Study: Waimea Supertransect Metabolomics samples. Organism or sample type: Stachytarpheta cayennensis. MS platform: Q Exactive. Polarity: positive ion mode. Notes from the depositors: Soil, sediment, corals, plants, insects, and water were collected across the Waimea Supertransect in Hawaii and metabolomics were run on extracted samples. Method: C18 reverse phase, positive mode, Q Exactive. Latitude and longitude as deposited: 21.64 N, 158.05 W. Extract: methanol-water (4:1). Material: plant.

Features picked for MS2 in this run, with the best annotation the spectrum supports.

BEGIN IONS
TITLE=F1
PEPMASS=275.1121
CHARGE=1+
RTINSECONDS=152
81.0704 17
85.0288 26
91.0546 16
95.0495 157 C6H7O+
103.0392 261 C4H7O3+
109.0650 43 C7H9O+
113.0599 161 C6H9O2+
119.0492 28
123.0441 999 C7H7O2+
127.0754 75 C7H11O2+
137.0595 84 C8H9O2+
141.0544 187 C7H9O3+
147.0439 134 C9H7O2+
151.0388 23
151.0751 55 C9H11O2+
155.0700 57 C8H11O3+
165.0545 183 C9H9O3+
169.0856 17
175.0387 40 C10H7O3+
179.0701 192 C10H11O3+ (C2H8O4 lost)
189.0545 28
193.0493 242 C10H9O4+ (C2H10O3 lost)
193.0853 17
197.0806 21
207.0649 234 C11H11O4+ (CH8O3 lost)
211.0598 158 C10H11O5+ (C2H8O2 lost)
221.0805 30
225.0754 138 C11H13O5+ (CH6O2 lost)
END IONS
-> Ion C12H19O7+, likely [M+H]+ of C12H18O7; structure open. Confidence 0.98.

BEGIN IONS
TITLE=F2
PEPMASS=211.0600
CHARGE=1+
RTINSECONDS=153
79.0548 146 C6H7+
81.0704 258 C6H9+
86.0969 86
91.0547 204 C7H7+
93.0703 83 C7H9+
95.0496 330 C6H7O+
97.0652 206 C6H9O+
105.0703 126 C8H9+
109.0651 799 C7H9O+
119.0493 198 C8H7O+ (C2H4O4 lost)
121.0649 154 C8H9O+ (C2H2O4 lost)
123.0442 461 C7H7O2+ (C3H4O3 lost)
123.0802 86 C8H11O+ (C2O4 lost)
133.0648 86 C9H9O+ (CH2O4 lost)
137.0596 573 C8H9O2+ (C2H2O3 lost)
141.0547 158 C7H9O3+ (C3H2O2 lost)
147.0441 387 C9H7O2+ (CH2O2 + H2O lost)
149.0596 126 C9H9O2+ (CH2O3 lost)
150.0253 102
151.0388 294 C8H7O3+ (C2H4O2 lost)
151.0754 150
165.0546 999 C9H9O3+ (CH2O2 lost)
175.0390 707 C10H7O3+ (2 H2O lost)
179.0346 108 C9H7O4+ (CH4O lost)
179.0588 92
179.0728 175
193.0495 696 C10H9O4+ (H2O lost)
211.0599 558 C10H11O5+ (precursor)
END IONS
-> Composition C10H11O5+; not identified further. Confidence 1.00. Possibly an in-source product of F1.

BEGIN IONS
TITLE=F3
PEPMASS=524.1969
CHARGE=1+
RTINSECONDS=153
75.0447 34
83.0496 117 C5H7O+
85.0289 999 C4H5O2+
87.0445 17
95.0495 16
97.0287 33
111.0443 65 C6H7O2+
123.0440 20
127.0390 33
129.0546 578 C6H9O3+
140.0467 83
145.0496 25
146.0808 25
147.0650 120 C6H11O4+
155.0701 143 C8H11O3+
162.0760 22
164.0916 49 C6H14NO4+
180.0865 18
181.0492 86 C9H9O4+
199.0598 344 C9H11O5+
223.0599 19
225.0392 68 C10H9O6+
249.0754 36
251.0547 53 C12H11O6+
255.0864 13
273.0726 15
291.0852 28
327.1066 53
END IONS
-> Ion C21H34NO14+, likely [M+NH4]+ of C21H30O14; structure open. Class: Tannins. Confidence 1.00.

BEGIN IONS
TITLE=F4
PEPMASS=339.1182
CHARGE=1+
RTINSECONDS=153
147.0440 31 C9H7O2+
150.0545 23 C8H8NO2+
164.0705 23 C9H10NO2+
175.0387 42 C10H7O3+
191.0573 24
192.0652 109 C10H10NO3+
195.0645 43
204.0656 27 C11H10NO3+
206.0809 140 C11H12NO3+
207.0650 213 C11H11O4+
218.0813 25 C12H12NO3+
224.0914 513 C11H14NO4+
232.0972 21 C13H14NO3+
237.0868 29 C11H13N2O4+
250.1070 62 C13H16NO4+ (C2H3NO3 lost)
263.1018 36
277.1178 90
290.0652 22
293.1129 67 C14H17N2O5+ (CH2O2 lost)
295.1284 355 C14H19N2O5+ (CO2 lost)
297.0938 15
298.0974 78
303.0989 13
304.0810 42 C15H14NO6+ (H2O + NH3 lost)
307.0917 36
321.1076 201 C15H17N2O6+ (H2O lost)
322.0916 287
339.1182 999 C15H19N2O7+ (precursor)
END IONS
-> Composition C15H19N2O7+; not identified further. Confidence 0.95.

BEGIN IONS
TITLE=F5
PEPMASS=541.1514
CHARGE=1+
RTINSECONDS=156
215.0331 8
217.0470 400 C10H10NaO4+
240.2702 5
247.0571 38
259.0576 16 C12H12NaO5+
265.0677 30
281.0622 6
283.0791 5
288.8920 5
289.0675 6
297.0945 26 C12H18NaO7+
299.0737 14
319.0789 7
347.0945 225 C12H20NaO10+
361.0886 44
379.0996 14
421.1127 9
464.4250 5
481.1310 11
523.1426 18 C22H28NaO13+ (H2O lost)
541.1523 999 C22H30NaO14+ (precursor)
END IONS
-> Ion C22H30NaO14+, likely [M+Na]+ of C22H30O14; structure open. Confidence 0.98.

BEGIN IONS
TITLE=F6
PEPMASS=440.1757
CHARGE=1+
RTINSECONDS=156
85.0290 33
91.0545 14
95.0494 11
103.0392 28
109.0650 73 C7H9O+
119.0493 12
121.0648 17
123.0441 56 C7H7O2+
127.0392 15
137.0596 111 C8H9O2+
145.0497 11
147.0440 75 C9H7O2+
149.0593 25
151.0386 30
165.0545 351 C9H9O3+
169.0492 12
169.0858 36
175.0389 589 C10H7O3+
179.0703 37
183.0655 11
193.0495 999 C10H9O4+
197.0806 17
207.0650 152 C11H11O4+
211.0600 150 C10H11O5+
225.0756 614 C11H13O5+
243.0861 291 C11H15O6+
405.1396 32
END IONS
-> Ion C17H30NO12+, likely [M+NH4]+ of C17H26O12; structure open. Class: Prenol lipids. Confidence 1.00.
Ranked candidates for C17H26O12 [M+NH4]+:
0.15 Lamiide, COC(=O)C1=COC(OC2OC(CO)C(O)C(O)C2O)C2C1(O)CC(O)C2(C)O
0.05 COC(=O)C1=COC(OC2OC(CO)C(O)C(O)C2O)C2C(C)(O)CC(O)C12O
0.03 COC(=O)C1=COC(OC2OC(CO)C(O)C(O)C2O)C2C(C)C(O)C(O)C12O
0.77 not listed

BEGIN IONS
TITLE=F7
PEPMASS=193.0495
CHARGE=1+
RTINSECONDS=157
79.0547 26 C6H7+
81.0341 8
81.0704 65
91.0546 68 C7H7+
93.0702 10
95.0496 30 C6H7O+ (C4H2O3 lost)
105.0701 17
107.0493 11
109.0650 231 C7H9O+ (C3O3 lost)
119.0493 65 C8H7O+ (C2H2O3 lost)
121.0649 46
123.0441 71 C7H7O2+ (C3H2O2 lost)
133.0284 17 C8H5O2+ (C2H4O2 lost)
133.0649 15
137.0596 275 C8H9O2+ (C2O2 lost)
147.0439 116 C9H7O2+ (CH2O2 lost)
149.0597 9
150.0320 11
151.0391 17 C8H7O3+ (C2H2O lost)
161.0230 17
161.0484 14
165.0545 800 C9H9O3+ (CO lost)
175.0388 70 C10H7O3+ (H2O lost)
193.0494 999 C10H9O4+ (precursor)
END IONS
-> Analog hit: 4,6,8-trihydroxy-3-methyl-3,4-dihydroisochromen-1-one | CC1OC(=O)c2c(O)cc(O)cc2C1O | [M+H]+ | delta -18.0106 | -H2O. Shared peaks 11, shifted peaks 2. That gives C10H9O4+. Most simply water lost: an anhydro form, or an in-source dehydration ion of the same compound, position undetermined. The scaffold is a hypothesis. Co-elutes with F6, which gives this ion as a fragment: possibly formed in the source.

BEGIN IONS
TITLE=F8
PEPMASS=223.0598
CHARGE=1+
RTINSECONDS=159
77.0389 6
79.0547 32 C6H7+
89.0389 12
91.0547 24 C7H7+
95.0495 13
105.0338 11
107.0494 71 C7H7O+
119.0492 32 C8H7O+
133.0283 97 C8H5O2+ (C3H6O3 lost)
135.0439 222 C8H7O2+ (C3H4O3 lost)
145.0282 57 C9H5O2+ (C2H6O3 lost)
147.0438 14
149.0595 21
151.0388 14
153.0542 7
161.0231 325 C9H5O3+ (C2H6O2 lost)
163.0387 141 C9H7O3+ (C2H4O2 lost)
165.0545 9
173.0231 559
177.0544 24 C10H9O3+ (CH2O2 lost)
179.0338 26 C9H7O4+ (C2H4O lost)
181.0493 37 C9H9O4+ (C2H2O lost)
191.0336 444 C10H7O4+ (CH4O lost)
193.0493 61 C10H9O4+ (CH2O lost)
195.0649 20
205.0493 29 C11H9O4+ (H2O lost)
209.0442 164 C10H9O5+ (CH2 lost)
223.0598 999 C11H11O5+ (precursor)
END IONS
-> Composition C11H11O5+; not identified further. Confidence 1.00.

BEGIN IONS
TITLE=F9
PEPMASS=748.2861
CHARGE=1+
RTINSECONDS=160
81.0342 20
85.0290 793 C4H5O2+
91.0394 81 C3H7O3+
97.0288 208 C5H5O2+
99.0445 37
109.0287 70 C6H5O2+
121.0650 14
127.0391 369 C6H7O3+
135.0441 13
145.0495 748 C6H9O4+
149.0597 77 C9H9O2+
159.0436 19
163.0600 263 C6H11O5+
177.0546 241 C10H9O3+
191.0702 281 C11H11O3+
195.0652 136 C10H11O4+
209.0808 999 C11H13O4+
227.0916 17
271.0809 23
289.0916 39
325.1127 259 C12H21O10+
END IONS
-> Ion C29H50NO21+, likely [M+NH4]+ of C29H46O21; structure open. Class: Prenol lipids. Confidence 0.99.
Ranked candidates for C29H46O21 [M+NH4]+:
0.06 COC(=O)C1=COC(OC2OC(COC3OC(CO)C(O)C(O)C3O)C(O)C(O)C2OC2OC(CO)C(O)C(O)C2O)C2C1C(O)CC2(C)O (in silico)
0.04 COC(=O)C1=COC(OC2OC(COC3OC(COC4OC(CO)C(O)C(O)C4O)C(O)C(O)C3O)C(O)C(O)C2O)C2C1C(O)CC2(C)O (in silico)
0.03 COC(=O)C1=COC(OC2OC(COC3OC(CO)C(O)C(O)C3OC3OC(CO)C(O)C(O)C3O)C(O)C(O)C2O)C2C1C(O)CC2(C)O (in silico)
0.87 not listed

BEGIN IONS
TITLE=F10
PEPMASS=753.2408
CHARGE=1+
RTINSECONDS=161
85.0293 11 C4H5O2+
185.0429 11 C6H10NaO5+
203.0529 9 C6H12NaO6+
217.0471 38 C10H10NaO4+
249.0740 7
305.0838 6
327.1059 9 C13H20NaO8+
347.0941 55
365.1052 86 C12H22NaO11+
407.1147 7
417.1233 11
421.1338 8
429.1369 29 C17H26NaO11+
437.1268 8 C15H26NaO13+
449.1816 5
465.1418 5
467.1357 15
509.1473 196 C18H30NaO15+
511.1499 13
527.1580 151 C18H32NaO16+
591.1899 34 C23H36NaO16+
677.2216 19
753.2414 999 C29H46NaO21+ (precursor)
END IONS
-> Ion C29H46NaO21+, likely [M+Na]+ of C29H46O21; structure open. Confidence 0.97.

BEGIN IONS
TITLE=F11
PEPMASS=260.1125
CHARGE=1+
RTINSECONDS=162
81.0704 36
83.0497 23
91.0546 31
93.0702 23
95.0496 92 C6H7O+
103.0393 999 C4H7O3+
109.0650 86 C7H9O+
113.0599 105 C6H9O2+
119.0493 52 C8H7O+
121.0651 50 C8H9O+
123.0442 586 C7H7O2+
137.0597 619 C8H9O2+
141.0545 195 C7H9O3+
147.0439 113 C9H7O2+
149.0236 15
149.0597 36
151.0389 113 C8H7O3+
155.0701 30
165.0546 807 C9H9O3+ (C2H9NO3 lost)
169.0858 833 C9H13O3+ (C2H5NO3 lost)
175.0382 30
179.0701 155 C10H11O3+ (CH7NO3 lost)
183.0651 127 C9H11O4+ (C2H7NO2 lost)
193.0494 718 C10H9O4+ (CH9NO2 lost)
197.0808 86 C10H13O4+ (CH5NO2 lost)
207.0650 256 C11H11O4+ (2 H2O + NH3 lost)
211.0599 416 C10H11O5+ (CH7NO lost)
225.0756 263 C11H13O5+ (H2O + NH3 lost)
END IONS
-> Composition C11H18NO6+; not identified further. Confidence 1.00.

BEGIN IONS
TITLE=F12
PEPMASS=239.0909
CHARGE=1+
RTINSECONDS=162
75.0447 75 C3H7O2+
79.0548 78 C6H7+
85.0289 154 C4H5O2+
91.0547 362 C7H7+
95.0495 76 C6H7O+
105.0338 144 C7H5O+
105.0702 60 C8H9+
109.0651 309 C7H9O+
119.0493 475 C8H7O+
123.0806 160 C8H11O+
133.0284 330 C8H5O2+
137.0597 628 C8H9O2+
147.0440 696 C9H7O2+ (C3H8O3 lost)
151.0389 163 C8H7O3+ (C4H8O2 lost)
151.0753 393 C9H11O2+ (C3H4O3 lost)
153.0545 79 C8H9O3+ (C4H6O2 lost)
161.0234 48 C9H5O3+ (C3H10O2 lost)
164.0466 41
165.0546 882 C9H9O3+ (C3H6O2 lost)
167.0338 56 C8H7O4+ (C4H8O lost)
169.0858 370 C9H13O3+ (C3H2O2 lost)
175.0389 232 C10H7O3+ (C2H8O2 lost)
179.0701 999 C10H11O3+ (C2H4O2 lost)
193.0495 182 C10H9O4+ (C2H6O lost)
207.0650 666 C11H11O4+ (CH4O lost)
211.0963 266 C11H15O4+ (CO lost)
225.0753 79 C11H13O5+ (CH2 lost)
239.0911 796 C12H15O5+ (precursor)
END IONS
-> Composition C12H15O5+; not identified further. Confidence 1.00.

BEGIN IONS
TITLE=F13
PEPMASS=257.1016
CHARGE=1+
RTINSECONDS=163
91.0547 127 C7H7+
95.0496 390 C6H7O+
105.0338 65 C7H5O+
109.0650 161 C7H9O+
115.0391 51 C5H7O3+
119.0493 167 C8H7O+
121.0649 69 C8H9O+
123.0442 520 C7H7O2+
127.0754 48 C7H11O2+
133.0284 79 C8H5O2+
137.0596 403 C8H9O2+
139.0388 64 C7H7O3+
147.0439 300 C9H7O2+
149.0596 57 C9H9O2+
151.0389 336 C8H7O3+
151.0752 106 C9H11O2+
155.0701 283 C8H11O3+
165.0545 966 C9H9O3+ (C3H8O3 lost)
175.0388 138 C10H7O3+ (C2H10O3 lost)
179.0701 216 C10H11O3+ (C2H6O3 lost)
183.0650 98 C9H11O4+ (C3H6O2 lost)
193.0494 999 C10H9O4+ (C2H8O2 lost)
197.0807 125 C10H13O4+ (C2H4O2 lost)
207.0650 512 C11H11O4+ (CH6O2 lost)
211.0599 139 C10H11O5+ (C2H6O lost)
225.0755 718 C11H13O5+ (CH4O lost)
239.0911 99 C12H15O5+ (H2O lost)
257.1014 51 C12H17O6+ (precursor)
END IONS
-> Ion C12H17O6+, likely [M+H]+ of C12H16O6; structure open. Confidence 0.86.

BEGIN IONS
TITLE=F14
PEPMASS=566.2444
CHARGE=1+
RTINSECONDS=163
95.0496 18
103.0393 63 C4H7O3+
109.0651 11
119.0492 12
123.0442 46 C7H7O2+
137.0597 34
140.0682 16
141.0547 13
147.0438 19
151.0388 26
155.0702 49 C8H11O3+
165.0545 135 C9H9O3+
169.0858 71 C9H13O3+
175.0387 16
179.0701 51 C10H11O3+
193.0495 199 C10H9O4+
197.0808 50 C10H13O4+
207.0651 122 C11H11O4+
211.0600 37
211.0953 17
225.0756 999 C11H13O5+
239.0912 93 C12H15O5+
257.1018 37
END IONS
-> Ion formula probably C24H40NO14+. Confidence 0.73.

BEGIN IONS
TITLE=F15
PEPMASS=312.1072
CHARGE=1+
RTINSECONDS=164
88.0398 28 C3H6NO2+
150.0545 14 C8H8NO2+
164.0701 14 C9H10NO2+
175.0390 14 C10H7O3+
176.0705 18 C10H10NO2+
177.0545 25 C10H9O3+
190.0861 16 C11H12NO2+
191.0572 35 C10H9NO3+•
192.0646 25
206.0812 19 C11H12NO3+
207.0651 59 C11H11O4+
209.0807 60 C11H13O4+
218.0810 35 C12H12NO3+ (C2H6O4 lost)
224.0554 23 C10H10NO5+ (C4H8O2 lost)
224.0910 15
232.0969 27 C13H14NO3+ (CH4O4 lost)
234.0761 14 C12H12NO4+ (C2H6O3 lost)
234.9899 16
238.0706 33 C11H12NO5+ (C3H6O2 lost)
250.1071 173 C13H16NO4+ (CH2O3 lost)
252.0864 19 C12H14NO5+ (C2H4O2 lost)
262.0705 18
264.0862 67 C13H14NO5+ (CH4O2 lost)
277.0004 46
280.0812 128 C13H14NO6+ (CH4O lost)
282.0969 148 C13H16NO6+ (CH2O lost)
294.0968 82 C14H16NO6+ (H2O lost)
312.1073 999 C14H18NO7+ (precursor)
END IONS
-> Ion formula probably C14H18NO7+. Confidence 0.78.

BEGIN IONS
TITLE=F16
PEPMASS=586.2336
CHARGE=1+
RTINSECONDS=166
85.0289 61 C4H5O2+
97.0288 18
121.0649 12
127.0390 27
135.0440 17
145.0494 36
149.0596 84 C9H9O2+
159.0439 12
163.0601 12
177.0545 271 C10H9O3+
191.0701 177 C11H11O3+
195.0650 160 C10H11O4+
209.0807 999 C11H13O4+
227.0910 13
END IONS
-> Ion C23H40NO16+, likely [M+NH4]+ of C23H36O16; structure open. Confidence 0.99.
Ranked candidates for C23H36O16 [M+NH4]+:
0.12 COC(=O)C1=COC(OC2OC(COC3OC(CO)C(O)C(O)C3O)C(O)C(O)C2O)C2C(C)(O)CCC12O
0.06 COC(=O)C1=COC(OC2OC(COC3OC(CO)C(O)C(O)C3O)C(O)C(O)C2O)C2C(C)C(O)CC12O
0.82 not listed

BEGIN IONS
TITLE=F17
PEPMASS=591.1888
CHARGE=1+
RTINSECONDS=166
85.0285 6
185.0421 6
203.0531 6
217.0469 61 C10H10NaO4+
249.0725 9
305.0837 11
347.0944 106 C12H20NaO10+
365.1051 191 C12H22NaO11+
429.1367 29 C17H26NaO11+
515.1737 20 C21H32NaO13+ (C2H4O3 lost)
591.1891 999 C23H36NaO16+ (precursor)
END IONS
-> Ion C23H36NaO16+, likely [M+Na]+ of C23H36O16; structure open. Confidence 0.99.

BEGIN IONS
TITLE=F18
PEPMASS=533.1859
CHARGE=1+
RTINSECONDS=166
81.0340 20
85.0289 60 C4H5O2+
97.0289 28
99.0444 15
103.0547 14
105.0702 14
109.0286 14
127.0390 32
131.0492 22
133.0648 43 C9H9O+
145.0495 14
149.0596 107 C9H9O2+
159.0439 184 C10H7O2+
161.0598 21
163.0747 12
177.0545 419 C10H9O3+
191.0701 999 C11H11O3+
195.0651 472 C10H11O4+
209.0807 169 C11H13O4+
321.0960 38
339.1072 32
353.1224 17
END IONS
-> Composition C23H33O14+; not identified further. Class: Prenol lipids. Confidence 1.00.
Ranked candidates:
0.05 COC(=O)C1=COC(OC2OC(COC3OC(CO)C(O)C(O)C3O)C(O)C(O)C2O)C2C1C=CC2(C)O as [M+H-H2O]+ (in silico)
0.04 COC(=O)C1=COC(OC2OC(CO)C(O)C(O)C2O)C2C1C=CC2(C)OC1OC(CO)C(O)C(O)C1O as [M+H-H2O]+ (in silico)
0.03 COC(=O)C1=COC(OC2OC(COC(C)=O)C(O)C(O)C2O)C2C1C(OC(C)=O)CC2(C)OC(C)=O as [M+H]+
0.88 not listed

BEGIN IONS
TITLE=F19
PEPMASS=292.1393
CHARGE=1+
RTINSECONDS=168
85.0289 114 C4H5O2+
91.0547 42 C7H7+
95.0496 100 C6H7O+
103.0393 331 C4H7O3+
109.0652 53 C7H9O+
113.0600 34
117.0549 154 C5H9O3+
119.0493 93 C8H7O+
123.0442 865 C7H7O2+
137.0596 223 C8H9O2+
141.0545 84 C7H9O3+
147.0440 199 C9H7O2+
151.0390 96 C8H7O3+
151.0752 38
155.0702 73 C8H11O3+
165.0546 602 C9H9O3+
169.0858 200 C9H13O3+
175.0390 52 C10H7O3+
179.0701 624 C10H11O3+
183.0649 64 C9H11O4+
193.0495 694 C10H9O4+ (C2H13NO3 lost)
197.0807 73 C10H13O4+ (C2H9NO3 lost)
206.0813 29
207.0650 367 C11H11O4+ (CH11NO3 lost)
211.0600 188 C10H11O5+ (C2H11NO2 lost)
225.0756 999 C11H13O5+ (CH9NO2 lost)
239.0913 128 C12H15O5+ (2 H2O + NH3 lost)
243.0861 36
END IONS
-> Ion C12H22NO7+, likely [M+NH4]+ of C12H18O7; structure open. Confidence 0.96.
Ranked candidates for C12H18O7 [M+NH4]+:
0.10 COC(=O)C1C(OC)OC(O)C2C(C)OC(=O)CC12
0.90 not listed

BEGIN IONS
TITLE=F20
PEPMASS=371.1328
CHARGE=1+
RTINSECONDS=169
85.0289 23
91.0546 17 C7H7+
93.0703 48
95.0495 10
103.0545 12 C8H7+
105.0701 20
121.0649 46 C8H9O+
131.0491 24 C9H7O+
133.0647 58 C9H9O+
149.0596 444 C9H9O2+
159.0439 117 C10H7O2+
161.0595 15
163.0750 14 C10H11O2+
177.0544 999 C10H9O3+
191.0700 564 C11H11O3+
193.0856 23
195.0650 408 C10H11O4+
209.0806 148 C11H13O4+
321.0967 11 C16H17O7+ (CH6O2 lost)
339.1070 31 C16H19O8+ (CH4O lost)
END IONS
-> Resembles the [M+H]+ spectrum of Dehydrologanin (COC(=O)C1=COC(OC2OC(CO)C(O)C(O)C2O)C2C(C)C(=O)CC12, m/z 389.1442); the precursor differs by -H2O. (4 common, 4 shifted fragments) That gives C17H23O9+. The formula is firmer than the structure.

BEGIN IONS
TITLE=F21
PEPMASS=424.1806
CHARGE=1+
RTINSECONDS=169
121.0649 15
135.0439 19
149.0596 79 C9H9O2+
177.0544 237 C10H9O3+
191.0701 25
195.0650 178 C10H11O4+
209.0806 999 C11H13O4+
227.0910 19
END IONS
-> Ion C17H30NO11+, likely [M+NH4]+ of C17H26O11; structure open. Confidence 0.99.
Ranked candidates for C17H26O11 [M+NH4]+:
0.29 Ipolamiide, COC(=O)C1=COC(OC2OC(CO)C(O)C(O)C2O)C2C(C)(O)CCC12O
0.06 5,9-epi-penstemoside, COC(=O)C1=COC(OC2OC(CO)C(O)C(O)C2O)C2C(C)CC(O)C12O
0.06 Shanzhiside methyl ester, COC(=O)C1=COC(OC2OC(CO)C(O)C(O)C2O)C2C1C(O)CC2(C)O
0.59 not listed

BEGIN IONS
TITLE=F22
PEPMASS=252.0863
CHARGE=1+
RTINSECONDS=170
148.0391 34 C8H6NO2+
167.0336 18
176.0341 151 C9H6NO3+ (C3H8O2 lost)
208.0602 554 C10H10NO4+ (C2H4O lost)
220.0601 122 C11H10NO4+ (CH4O lost)
234.0757 83 C12H12NO4+ (H2O lost)
252.0863 999 C12H14NO5+ (precursor)
END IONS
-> Ion formula probably C12H14NO5+. Confidence 0.77.
